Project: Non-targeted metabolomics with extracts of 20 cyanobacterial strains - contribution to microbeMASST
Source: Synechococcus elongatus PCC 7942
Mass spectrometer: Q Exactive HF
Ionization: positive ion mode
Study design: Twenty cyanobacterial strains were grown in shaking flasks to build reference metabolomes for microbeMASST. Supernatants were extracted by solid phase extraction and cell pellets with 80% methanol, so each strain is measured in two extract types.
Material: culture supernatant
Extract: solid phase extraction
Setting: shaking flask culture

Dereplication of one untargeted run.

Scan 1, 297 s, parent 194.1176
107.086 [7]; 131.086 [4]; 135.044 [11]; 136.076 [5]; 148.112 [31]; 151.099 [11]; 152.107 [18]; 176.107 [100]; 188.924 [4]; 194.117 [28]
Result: C11H16NO2+; most likely C11H15NO2 as [M+H]+. No structure assigned. (p = 0.73).
Candidates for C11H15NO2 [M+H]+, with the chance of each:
- CC(=O)C1=C(C)NC(C)=C(C(C)=O)C1 (21%)
- none of these (79%)
Fragment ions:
- 107.086 = C8H11+ loss of C3H5NO2
- 135.044 = C8H7O2+ loss of C3H9N
- 136.076 = C8H10NO+ loss of C3H6O
- 148.112 = C10H14N+ loss of CH2O2
- 151.099 = C9H13NO+•
- 152.107 = C9H14NO+ loss of C2H2O
- 176.107 = C11H14NO+ loss of H2O
- 194.117 = precursor

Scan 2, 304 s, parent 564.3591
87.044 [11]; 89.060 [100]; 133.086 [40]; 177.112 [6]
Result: C24H50O13, seen as [M+NH4]+; assigned to dodecaethylene glycol, OCCOCCOCCOCCOCCOCCOCCOCCOCCOCCOCCOCCO. (p = 0.96).
Candidates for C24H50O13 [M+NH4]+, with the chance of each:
- dodecaethylene glycol, OCCOCCOCCOCCOCCOCCOCCOCCOCCOCCOCCOCCO (96%)
- none of these (4%)
Fragment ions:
- 87.044 = C4H7O2+
- 89.060 = C4H9O2+ (*CCOCCO)
- 133.086 = C6H13O3+ (*CCOCCOCCO)
- 177.112 = C8H17O4+ (*CCOCCOCCOCCO)

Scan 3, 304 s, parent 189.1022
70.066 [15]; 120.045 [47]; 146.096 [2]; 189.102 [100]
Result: C11H13N2O+; most likely C11H12N2O as [M+H]+. No structure assigned. (p = 0.93).
Candidates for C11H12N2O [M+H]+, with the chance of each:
- 1,2,3,9-tetrahydropyrrolo[2,1-b]quinazolin-9-ol, OC1c2ccccc2N=C2CCCN21 (49%)
- 2-propan-2-yl-3H-quinazolin-4-one, CC(C)c1nc2ccccc2c(=O)[nH]1 (6%)
- none of these (45%)
Fragment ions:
- 70.066 = C4H8N+
- 120.045 = C7H6NO+ loss of C4H7N
- 146.096 = C10H12N+ loss of HNCO
- 189.102 = precursor

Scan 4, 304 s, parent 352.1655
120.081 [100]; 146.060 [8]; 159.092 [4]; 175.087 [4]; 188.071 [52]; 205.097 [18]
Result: C20H21N3O3, seen as [M+H]+. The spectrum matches H-phe-trp-oh, NC(Cc1ccccc1)C(=O)NC(Cc1c[nH]c2ccccc12)C(=O)O (MSI level 2). A positional isomer or stereoisomer could give the same spectrum.
Fragment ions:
- 120.081 = C8H10N+ phenylalanine immonium
- 146.060 = C9H8NO+
- 159.092 = C10H11N2+ tryptophan immonium
- 175.087 = C10H11N2O+
- 188.071 = C11H10NO2+ (*C(Cc1c[nH]c2ccccc12)C(=O)O)
- 205.097 = C11H13N2O2+ (*NC(Cc1c[nH]c2ccccc12)C(=O)O)

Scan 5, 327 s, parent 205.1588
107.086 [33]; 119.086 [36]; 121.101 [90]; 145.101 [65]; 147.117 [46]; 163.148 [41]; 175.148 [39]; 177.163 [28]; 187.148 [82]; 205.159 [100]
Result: Ion formula C14H21O+; adduct and structure open. (p = 1.00).
Fragment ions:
- 107.086 = C8H11+ loss of C6H10O
- 119.086 = C9H11+ loss of C5H10O
- 121.101 = C9H13+ loss of C5H8O
- 145.101 = C11H13+ loss of C3H8O
- 147.117 = C11H15+ loss of C3H6O
- 163.148 = C12H19+ loss of C2H2O
- 175.148 = C13H19+ loss of CH2O
- 177.163 = C13H21+ loss of CO
- 187.148 = C14H19+ loss of H2O
- 205.159 = precursor

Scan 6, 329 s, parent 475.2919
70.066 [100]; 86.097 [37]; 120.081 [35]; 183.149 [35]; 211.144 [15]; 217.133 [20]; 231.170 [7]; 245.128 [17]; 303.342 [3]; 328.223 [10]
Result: C25H39N4O5+; most likely C25H38N4O5 as [M+H]+. No structure assigned. Class: Polypeptides. (p = 0.99).
Candidates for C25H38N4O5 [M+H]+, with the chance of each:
- CCC(C)C(NC(=O)C1CCCN1C(=O)C(N)Cc1ccccc1)C(=O)NC(C(=O)O)C(C)C (8%)
- CC(C)CC(NC(=O)C1CCCN1C(=O)C(N)Cc1ccccc1)C(=O)NC(C(=O)O)C(C)C (in silico) (7%)
- none of these (85%)
Fragment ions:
- 70.066 = C4H8N+
- 86.097 = C5H12N+
- 120.081 = C8H10N+
- 183.149 = C10H19N2O+
- 211.144 = C11H19N2O2+
- 217.133 = C13H17N2O+
- 328.223 = C16H30N3O4+

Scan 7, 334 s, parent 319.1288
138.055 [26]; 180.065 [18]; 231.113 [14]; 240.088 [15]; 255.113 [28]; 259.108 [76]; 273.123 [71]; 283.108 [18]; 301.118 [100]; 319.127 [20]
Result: C16H19N2O5+; most likely C16H18N2O5 as [M+H]+. No structure assigned. (p = 0.90).
Fragment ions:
- 138.055 = C7H8NO2+
- 231.113 = C13H15N2O2+ loss of C3H4O3
- 255.113 = C15H15N2O2+ loss of CH2O2 + H2O
- 259.108 = C14H15N2O3+ loss of C2H4O2
- 273.123 = C15H17N2O3+ loss of CH2O2
- 283.108 = C16H15N2O3+ loss of 2 H2O
- 301.118 = C16H17N2O4+ loss of H2O
- 319.127 = precursor

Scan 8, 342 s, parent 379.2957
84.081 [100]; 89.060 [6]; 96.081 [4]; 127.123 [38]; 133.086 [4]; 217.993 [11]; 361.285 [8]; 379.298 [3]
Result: Best ion formula, uncertain: C22H39N2O3+. (p = 0.86).
Fragment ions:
- 84.081 = C5H10N+
- 127.123 = C7H15N2+
- 379.298 = precursor
